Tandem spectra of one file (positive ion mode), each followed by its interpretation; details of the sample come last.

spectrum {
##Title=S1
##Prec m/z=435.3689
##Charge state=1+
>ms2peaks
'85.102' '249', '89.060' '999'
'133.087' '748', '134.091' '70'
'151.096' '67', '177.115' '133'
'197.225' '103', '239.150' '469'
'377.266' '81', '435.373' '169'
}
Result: C24H51O6+; most likely C24H50O6 as [M+H]+. No structure assigned. Likely class: Organooxygen compounds. RT = 346 s.
Fragment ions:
85.102 C6H13+
151.096 C6H15O4+
239.150 C10H23O6+
Ranked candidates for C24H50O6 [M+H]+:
CCCCCCCCCCCCCCOCCOCCOCCOCCOCCO (0.47)
none of these (0.53)

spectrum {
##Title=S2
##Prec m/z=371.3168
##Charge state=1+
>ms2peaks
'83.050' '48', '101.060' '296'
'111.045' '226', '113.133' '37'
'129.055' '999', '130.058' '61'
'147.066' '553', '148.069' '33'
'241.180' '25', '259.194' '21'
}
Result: Neutral formula C22H42O4 ([M+H]+); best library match Di(2-ethylhexyl) adipate, SMILES CCCCC(CC)COC(=O)CCCCC(=O)OCC(CC)CCCC. (Lipids and lipid-like molecules / Fatty Acyls). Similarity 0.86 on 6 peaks. RT = 439 s.
Fragment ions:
101.060 C5H9O2+
111.045 C6H7O2+
129.055 C6H9O3+
147.066 C6H11O4+
241.180 C14H25O3+

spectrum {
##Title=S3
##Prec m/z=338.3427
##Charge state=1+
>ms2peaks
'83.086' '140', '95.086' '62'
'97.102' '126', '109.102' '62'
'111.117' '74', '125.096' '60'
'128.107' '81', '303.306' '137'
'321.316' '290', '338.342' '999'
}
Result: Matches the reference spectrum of FA 22:1 amide: C22H43NO, ion [M+H]+. Double-bond position and branching are not determined. Compound class: fatty acid amide. RT = 449 s.
Fragment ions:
83.086 C6H11+
95.086 C7H11+
97.102 C7H13+
111.117 C8H15+
125.096 C8H13O+
128.107 C7H14NO+
321.316 C22H41O+ (NH3 lost)
338.342 C22H44NO+ (precursor)

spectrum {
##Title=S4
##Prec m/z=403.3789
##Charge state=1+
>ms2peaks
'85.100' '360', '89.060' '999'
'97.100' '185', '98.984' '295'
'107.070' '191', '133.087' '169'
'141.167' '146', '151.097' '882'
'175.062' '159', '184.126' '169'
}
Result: C24H51O4+; most likely C24H50O4 as [M+H]+. No structure assigned. Likely class: Organooxygen compounds. RT = 449 s.
Fragment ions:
85.100 C6H13+
107.070 C4H11O3+
151.097 C6H15O4+
Ranked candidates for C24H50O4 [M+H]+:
2-[2-(2-octadecoxyethoxy)ethoxy]ethanol, CCCCCCCCCCCCCCCCCCOCCOCCOCCO (0.38)
1-[2-(2-hydroxyethoxy)ethoxy]icosan-2-ol, CCCCCCCCCCCCCCCCCCC(O)COCCOCCO (0.03)
none of these (0.59)

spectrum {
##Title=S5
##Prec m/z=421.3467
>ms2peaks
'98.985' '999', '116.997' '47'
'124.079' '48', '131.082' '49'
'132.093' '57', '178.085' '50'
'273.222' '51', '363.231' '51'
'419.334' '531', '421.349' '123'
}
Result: Not annotated. RT = 453 s

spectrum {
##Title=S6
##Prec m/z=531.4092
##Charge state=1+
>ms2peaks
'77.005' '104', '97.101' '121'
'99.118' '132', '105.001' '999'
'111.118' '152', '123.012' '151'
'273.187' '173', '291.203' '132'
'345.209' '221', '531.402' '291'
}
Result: [M+H]+ of C30H58O5S; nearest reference CCCCCCCCCCCCOC(=O)CCSCCC(=O)OCCCCCCC(O)CCCCC, or a close isomer. The spectrum does not place double bonds or branches. (Organic acids and derivatives / Carboxylic acids and derivatives). RT = 487 s.
Fragment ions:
77.005 C2H5OS+
97.101 C7H13+
105.001 C3H5O2S+
273.187 C15H29O2S+
345.209 C18H33O4S+
531.402 C30H59O5S+ (precursor)

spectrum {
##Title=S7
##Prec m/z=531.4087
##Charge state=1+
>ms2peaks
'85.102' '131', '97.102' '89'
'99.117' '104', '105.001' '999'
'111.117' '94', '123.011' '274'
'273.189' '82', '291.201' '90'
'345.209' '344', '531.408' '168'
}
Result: Level 2: C30H58O5S | [M+H]+ | CCCCCCCCCCCCOC(=O)CCSCCC(=O)OCCCCCCC(O)CCCCC Chain, branch and double-bond positions are not determined. Compound class: Organic acids and derivatives > Carboxylic acids and derivatives. RT = 489 s.
Fragment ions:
85.102 C6H13+
97.102 C7H13+
99.117 C7H15+
105.001 C3H5O2S+
111.117 C8H15+
123.011 C3H7O3S+
273.189 C15H29O2S+
345.209 C18H33O4S+
531.408 C30H59O5S+ (precursor)

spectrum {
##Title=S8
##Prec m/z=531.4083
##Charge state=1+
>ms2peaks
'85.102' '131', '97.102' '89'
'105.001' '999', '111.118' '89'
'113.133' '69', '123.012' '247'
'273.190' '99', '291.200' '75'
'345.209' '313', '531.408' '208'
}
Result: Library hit: CCCCCCCCCCCCOC(=O)CCSCCC(=O)OCCCCCCC(O)CCCCC; C30H58O5S; [M+H]+. The spectrum does not place double bonds or branches. (Carboxylic acids and derivatives). RT = 490 s.
Fragment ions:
85.102 C6H13+
97.102 C7H13+
105.001 C3H5O2S+
113.133 C8H17+
123.012 C3H7O3S+
291.200 C15H31O3S+
345.209 C18H33O4S+
531.408 C30H59O5S+ (precursor)

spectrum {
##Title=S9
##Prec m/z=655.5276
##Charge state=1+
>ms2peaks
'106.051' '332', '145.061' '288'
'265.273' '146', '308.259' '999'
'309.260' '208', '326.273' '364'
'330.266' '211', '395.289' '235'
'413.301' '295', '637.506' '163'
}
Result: C37H71N2O7+; most likely C37H70N2O7 as [M+H]+. No structure assigned. Likely class: Carboxylic acids and derivatives. RT = 491 s.
Fragment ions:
145.061 C5H9N2O3+
308.259 C19H34NO2+
326.273 C22H34N2+•
330.266 C21H34N2O+•
395.289 C22H39N2O4+
413.301 C22H41N2O5+
Ranked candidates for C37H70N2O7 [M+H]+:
CC(C)CCCCCCCCCCCC(=O)OC(CCCCCCCCCCCC(C)C)CC(=O)NCC(=O)NC(CO)C(=O)O (0.45)
NAGlySer 15:0/17:0, CCCCCCCCCCCCCCC(=O)OC(CCCCCCCC)CCCCCCCC(=O)NCC(=O)NC(CO)C(=O)O (0.07)
none of these (0.48)

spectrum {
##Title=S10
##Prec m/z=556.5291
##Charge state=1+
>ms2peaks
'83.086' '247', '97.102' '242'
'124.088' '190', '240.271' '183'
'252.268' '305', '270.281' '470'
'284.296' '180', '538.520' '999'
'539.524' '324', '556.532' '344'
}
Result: C34H70NO4+; most likely C34H69NO4 as [M+H]+. No structure assigned. Likely class: Sphingolipids. RT = 500 s.
Fragment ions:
83.086 C6H11+
97.102 C7H13+
252.268 C17H34N+
270.281 C17H36NO+
284.296 C18H38NO+
538.520 C34H68NO3+ (H2O lost)
556.532 C34H70NO4+ (precursor)

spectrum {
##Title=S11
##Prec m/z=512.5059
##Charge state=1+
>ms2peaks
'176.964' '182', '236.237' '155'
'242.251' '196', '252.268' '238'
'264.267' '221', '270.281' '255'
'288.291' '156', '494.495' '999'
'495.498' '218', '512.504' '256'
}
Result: C32H66NO3+; most likely C32H65NO3 as [M+H]+. No structure assigned. Likely class: Sphingolipids. RT = 501 s.
Fragment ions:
236.237 C16H30N+
252.268 C17H34N+
264.267 C18H34N+
288.291 C17H38NO2+
494.495 C32H64NO2+ (H2O lost)
512.504 C32H66NO3+ (precursor)

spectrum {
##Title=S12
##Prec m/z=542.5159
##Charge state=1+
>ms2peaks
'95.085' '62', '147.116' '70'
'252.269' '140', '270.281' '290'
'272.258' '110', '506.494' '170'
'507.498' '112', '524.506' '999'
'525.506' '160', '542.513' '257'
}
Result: C33H68NO4+; most likely C33H67NO4 as [M+H]+. No structure assigned. Likely class: Sphingolipids. RT = 503 s.
Fragment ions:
95.085 C7H11+
147.116 C11H15+
252.269 C17H34N+
272.258 C16H34NO2+
506.494 C33H64NO2+ (2 H2O lost)
524.506 C33H66NO3+ (H2O lost)
542.513 C33H68NO4+ (precursor)

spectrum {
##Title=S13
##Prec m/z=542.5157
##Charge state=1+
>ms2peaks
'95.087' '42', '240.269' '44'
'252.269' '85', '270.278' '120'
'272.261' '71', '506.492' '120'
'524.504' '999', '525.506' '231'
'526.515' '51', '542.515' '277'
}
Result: C33H68NO4+; most likely C33H67NO4 as [M+H]+. No structure assigned. Likely class: Sphingolipids. RT = 504 s.
Fragment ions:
240.269 C16H34N+
252.269 C17H34N+
270.278 C17H36NO+
506.492 C33H64NO2+ (2 H2O lost)
524.504 C33H66NO3+ (H2O lost)
542.515 C33H68NO4+ (precursor)

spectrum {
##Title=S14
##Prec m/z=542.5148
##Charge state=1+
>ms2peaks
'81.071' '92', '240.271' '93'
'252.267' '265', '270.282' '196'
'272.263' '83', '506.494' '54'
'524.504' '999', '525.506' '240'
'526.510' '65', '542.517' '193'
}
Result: C33H68NO4+; most likely C33H67NO4 as [M+H]+. No structure assigned. Likely class: Sphingolipids. RT = 505 s.
Fragment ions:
81.071 C6H9+
252.267 C17H34N+
506.494 C33H64NO2+ (2 H2O lost)
524.504 C33H66NO3+ (H2O lost)
542.517 C33H68NO4+ (precursor)

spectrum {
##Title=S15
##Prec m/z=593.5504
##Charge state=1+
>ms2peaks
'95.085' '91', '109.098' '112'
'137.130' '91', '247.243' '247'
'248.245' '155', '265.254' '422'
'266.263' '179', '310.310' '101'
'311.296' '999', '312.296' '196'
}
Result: The ion is C38H73O4+. Likely class: Fatty Acyls. RT = 507 s.
Fragment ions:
95.085 C7H11+
247.243 C18H31+
265.254 C18H33O+
311.296 C20H39O2+

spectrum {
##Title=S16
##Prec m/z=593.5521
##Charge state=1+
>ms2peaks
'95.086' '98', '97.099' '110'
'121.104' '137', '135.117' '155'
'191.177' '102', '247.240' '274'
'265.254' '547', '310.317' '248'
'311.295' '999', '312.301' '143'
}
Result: The ion is C38H73O4+. Likely class: Fatty Acyls. RT = 510 s.
Fragment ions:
95.086 C7H11+
135.117 C10H15+
265.254 C18H33O+
311.295 C20H39O2+

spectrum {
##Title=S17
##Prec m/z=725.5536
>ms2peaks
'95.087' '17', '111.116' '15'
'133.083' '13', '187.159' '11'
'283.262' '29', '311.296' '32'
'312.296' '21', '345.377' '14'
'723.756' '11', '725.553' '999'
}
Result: No confident match or formula. RT = 531 s

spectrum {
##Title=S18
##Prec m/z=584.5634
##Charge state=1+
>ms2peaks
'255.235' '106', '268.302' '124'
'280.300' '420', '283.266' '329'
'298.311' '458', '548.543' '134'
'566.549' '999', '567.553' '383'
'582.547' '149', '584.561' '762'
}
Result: C36H74NO4+; most likely C36H73NO4 as [M+H]+. No structure assigned. Likely class: Sphingolipids. RT = 532 s.
Fragment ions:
280.300 C19H38N+
298.311 C19H40NO+
548.543 C36H70NO2+ (2 H2O lost)
566.549 C36H72NO3+ (H2O lost)
584.561 C36H74NO4+ (precursor)

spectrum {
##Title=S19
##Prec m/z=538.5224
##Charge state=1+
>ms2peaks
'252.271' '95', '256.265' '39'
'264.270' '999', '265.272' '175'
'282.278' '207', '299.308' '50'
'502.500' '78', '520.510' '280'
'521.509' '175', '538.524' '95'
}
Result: Head-group and chain ions give ceramide: Cer 18:1;O2/16:0, C34H67NO3, [M+H]+. RT = 534 s.
Fragment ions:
264.270 C18H34N+
282.278 C18H36NO+
502.500 C34H64NO+ (2 H2O lost)
520.510 C34H66NO2+ (H2O lost)

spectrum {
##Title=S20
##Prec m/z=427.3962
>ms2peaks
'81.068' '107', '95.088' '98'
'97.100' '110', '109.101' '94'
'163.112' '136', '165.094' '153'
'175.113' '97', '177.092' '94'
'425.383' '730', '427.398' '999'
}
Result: No annotation. RT = 534 s

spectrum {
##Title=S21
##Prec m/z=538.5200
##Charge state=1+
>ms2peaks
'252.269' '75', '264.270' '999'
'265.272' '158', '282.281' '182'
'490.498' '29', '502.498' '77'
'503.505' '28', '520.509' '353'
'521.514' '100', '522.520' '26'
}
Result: [M+H]+ of Cer 18:1;O2/16:0, C34H67NO3 (rule-based lipid annotation). RT = 537 s.
Fragment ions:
252.269 C17H34N+
264.270 C18H34N+
502.498 C34H64NO+ (2 H2O lost)
520.509 C34H66NO2+ (H2O lost)

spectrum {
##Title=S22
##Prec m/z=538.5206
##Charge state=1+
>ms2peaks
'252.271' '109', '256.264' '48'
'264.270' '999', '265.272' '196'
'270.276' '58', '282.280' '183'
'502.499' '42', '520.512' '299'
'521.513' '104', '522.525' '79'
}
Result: Fragments are those of a ceramide. Mass fits Cer 18:1;O2/16:0, C34H67NO3, as [M+H]+. RT = 539 s.
Fragment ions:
256.264 C16H34NO+
264.270 C18H34N+
282.280 C18H36NO+
502.499 C34H64NO+ (2 H2O lost)
520.512 C34H66NO2+ (H2O lost)

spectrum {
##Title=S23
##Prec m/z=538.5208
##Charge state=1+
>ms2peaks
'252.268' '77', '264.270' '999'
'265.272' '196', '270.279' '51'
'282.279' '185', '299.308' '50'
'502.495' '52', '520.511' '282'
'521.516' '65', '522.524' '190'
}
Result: Level 3: Cer 18:1;O2/16:0 | C34H67NO3 | [M+H]+. RT = 541 s.
Fragment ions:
252.268 C17H34N+
264.270 C18H34N+
270.279 C17H36NO+
282.279 C18H36NO+
502.495 C34H64NO+ (2 H2O lost)
520.511 C34H66NO2+ (H2O lost)

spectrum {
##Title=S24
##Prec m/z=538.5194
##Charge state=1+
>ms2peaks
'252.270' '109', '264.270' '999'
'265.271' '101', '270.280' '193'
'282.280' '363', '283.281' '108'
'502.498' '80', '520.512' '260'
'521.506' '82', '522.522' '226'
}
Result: Lipid: Cer 18:1;O2/16:0 (C34H67NO3, [M+H]+). RT = 542 s.
Fragment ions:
252.270 C17H34N+
270.280 C17H36NO+
282.280 C18H36NO+
502.498 C34H64NO+ (2 H2O lost)
520.512 C34H66NO2+ (H2O lost)

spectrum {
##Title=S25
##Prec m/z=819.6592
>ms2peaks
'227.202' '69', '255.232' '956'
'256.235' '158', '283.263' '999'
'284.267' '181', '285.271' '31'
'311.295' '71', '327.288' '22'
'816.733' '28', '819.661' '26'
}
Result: Unknown. RT = 543 s

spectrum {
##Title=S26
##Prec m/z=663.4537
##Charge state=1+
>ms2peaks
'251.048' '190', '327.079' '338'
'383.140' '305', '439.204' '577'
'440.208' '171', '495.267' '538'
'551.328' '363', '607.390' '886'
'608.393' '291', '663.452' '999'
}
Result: Neutral formula C42H63O4P ([M+H]+); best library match Tris(2,4-di-tert-butylphenyl)phosphate, SMILES CC(C)(C)c1ccc(OP(=O)(Oc2ccc(C(C)(C)C)cc2C(C)(C)C)Oc2ccc(C(C)(C)C)cc2C(C)(C)C)c(C(C)(C)C)c1. Compound class: Organic acids and derivatives > Organic phosphoric acids and derivatives. RT = 558 s.
Fragment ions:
383.140 C22H24O4P+
439.204 C26H32O4P+
495.267 C30H40O4P+
551.328 C34H48O4P+
607.390 C38H56O4P+ (C4H8 lost)
663.452 C42H64O4P+ (precursor)

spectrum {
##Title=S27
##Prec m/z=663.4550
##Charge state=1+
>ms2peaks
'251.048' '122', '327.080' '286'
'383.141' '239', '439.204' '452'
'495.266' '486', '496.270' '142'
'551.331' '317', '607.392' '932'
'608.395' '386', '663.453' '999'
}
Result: [M+H]+, C42H63O4P, CC(C)(C)c1ccc(OP(=O)(Oc2ccc(C(C)(C)C)cc2C(C)(C)C)Oc2ccc(C(C)(C)C)cc2C(C)(C)C)c(C(C)(C)C)c1, Tris(2,4-di-tert-butylphenyl)phosphate [level 2]. Compound class: Organic phosphoric acids and derivatives. RT = 559 s.
Fragment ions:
383.141 C22H24O4P+
439.204 C26H32O4P+
495.266 C30H40O4P+
551.331 C34H48O4P+
607.392 C38H56O4P+ (C4H8 lost)
663.453 C42H64O4P+ (precursor)

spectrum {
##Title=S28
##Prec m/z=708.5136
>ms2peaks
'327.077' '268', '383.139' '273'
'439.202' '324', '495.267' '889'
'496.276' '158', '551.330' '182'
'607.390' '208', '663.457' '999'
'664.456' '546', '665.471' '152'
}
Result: No confident match or formula. RT = 561 s

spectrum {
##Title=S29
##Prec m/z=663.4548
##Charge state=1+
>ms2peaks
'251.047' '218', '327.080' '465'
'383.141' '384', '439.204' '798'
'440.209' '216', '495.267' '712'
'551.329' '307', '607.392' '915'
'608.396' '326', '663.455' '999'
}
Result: Tris(2,4-di-tert-butylphenyl)phosphate, C42H63O4P, [M+H]+, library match (level 2). SMILES CC(C)(C)c1ccc(OP(=O)(Oc2ccc(C(C)(C)C)cc2C(C)(C)C)Oc2ccc(C(C)(C)C)cc2C(C)(C)C)c(C(C)(C)C)c1. Belongs to Organic acids and derivatives / Organic phosphoric acids and derivatives. Possibly an in-source product of S28. RT = 562 s.
Fragment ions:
383.141 C22H24O4P+
439.204 C26H32O4P+
495.267 C30H40O4P+
551.329 C34H48O4P+
607.392 C38H56O4P+ (C4H8 lost)
663.455 C42H64O4P+ (precursor)

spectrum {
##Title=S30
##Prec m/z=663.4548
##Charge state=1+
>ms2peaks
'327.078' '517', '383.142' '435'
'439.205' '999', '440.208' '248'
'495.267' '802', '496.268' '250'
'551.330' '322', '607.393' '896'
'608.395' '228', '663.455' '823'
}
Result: C42H63O4P, seen as [M+H]+. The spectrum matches Tris(2,4-di-tert-butylphenyl)phosphate, CC(C)(C)c1ccc(OP(=O)(Oc2ccc(C(C)(C)C)cc2C(C)(C)C)Oc2ccc(C(C)(C)C)cc2C(C)(C)C)c(C(C)(C)C)c1 (MSI level 2). (Organic acids and derivatives > Organic phosphoric acids and derivatives) Co-elutes with S28, which gives this ion as a fragment: possibly formed in the source. RT = 562 s.
Fragment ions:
383.142 C22H24O4P+
439.205 C26H32O4P+
495.267 C30H40O4P+
551.330 C34H48O4P+
607.393 C38H56O4P+ (C4H8 lost)
663.455 C42H64O4P+ (precursor)

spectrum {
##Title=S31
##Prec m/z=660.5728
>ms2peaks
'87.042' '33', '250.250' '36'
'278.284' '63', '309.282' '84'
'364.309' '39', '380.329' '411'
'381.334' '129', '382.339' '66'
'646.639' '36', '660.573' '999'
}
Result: Not annotated. RT = 599 s

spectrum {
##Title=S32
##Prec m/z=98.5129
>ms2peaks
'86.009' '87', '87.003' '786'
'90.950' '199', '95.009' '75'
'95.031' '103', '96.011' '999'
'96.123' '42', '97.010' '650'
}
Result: Unknown. RT = 621 s

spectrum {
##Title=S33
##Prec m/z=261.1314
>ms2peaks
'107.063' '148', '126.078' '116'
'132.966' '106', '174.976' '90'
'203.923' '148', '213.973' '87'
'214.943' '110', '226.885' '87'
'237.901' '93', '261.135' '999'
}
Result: Unknown. RT = 673 s

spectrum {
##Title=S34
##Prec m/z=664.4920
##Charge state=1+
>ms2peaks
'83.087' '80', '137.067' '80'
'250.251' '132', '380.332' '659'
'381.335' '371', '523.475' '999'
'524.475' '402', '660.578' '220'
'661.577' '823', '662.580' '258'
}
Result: PE 30:0, C35H70NO8P, [M+H]+; phosphatidylethanolamine by its class-specific fragments. RT = 715 s.
Fragment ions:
381.335 C24H45O3+
523.475 C33H63O4+

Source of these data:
Organism or sample type: Homo sapiens
Acquired on: maXis
Preparation in this study: Fecal swabs extracted in 90% ethanol with sonication, dried and resuspended; reverse-phase C18 UHPLC with water/acetonitrile and 0.1% formic acid, Bruker Impact HD qTOF, data-dependent MS/MS.
Material: feces (swab extract)
Extract: 90% ethanol
Study: AMG 500 09202016
Repository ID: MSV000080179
